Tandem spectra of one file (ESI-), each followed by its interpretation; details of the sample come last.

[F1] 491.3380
59.0139 3 C2H3O2-
78.9591 5
87.0452 54 C4H7O2-
152.9959 12
313.2538 5 C22H33O- (loss of C7H14O5)
329.2851 3 C23H37O- (loss of C6H10O5)
347.2952 4 C23H39O2- (loss of C6H8O4)
359.2961 2 C24H39O2- (loss of C5H8O4)
447.3488 5 C28H47O4- (loss of CO2)
491.3382 100 precursor
Which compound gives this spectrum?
Likely formula C29H48O6 ([M-H]-, ion C29H47O6-). Collision energy 27.5.

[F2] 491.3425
79.9575 4
96.9602 100 HO4S-
255.2336 3
411.3848 16 C26H51O3- (loss of SO3)
412.3897 2
483.4877 1
491.3421 68 precursor
What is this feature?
Likely formula C26H52O6S ([M-H]-, ion C26H51O6S-). Collision energy 27.5.
Ranked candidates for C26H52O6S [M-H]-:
  CCCCCCCCCCCCCCCCCCCCCCCCC(OS(=O)(=O)O)C(=O)O (in silico), p=0.07
  2-ethylhexyl 10-sulfooxyoctadecanoate, CCCCCCCCC(CCCCCCCCC(=O)OCC(CC)CCCC)OS(=O)(=O)O, p=0.07
  none of these, p=0.86

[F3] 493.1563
59.0139 13 C2H3O2-
71.0140 13 C3H3O2-
89.0245 9 C3H5O3-
121.0297 32 C7H5O2-
153.0560 29 C8H9O3-
182.0220 9
197.0458 100 C9H9O5-
239.0564 38 C11H11O6-
299.0779 12 C13H15O8- (loss of C7H14O6)
493.1564 88 precursor
Identity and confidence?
The ion is C20H29O14-. Class: Tannins. Collision energy 27.5.

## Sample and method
Organism listed for the study: Phyllostachys edulis
Acquired on: Q Exactive
Project: Reference metabolome of Phyllostachys edulis, several tissues, redundant spectra removed
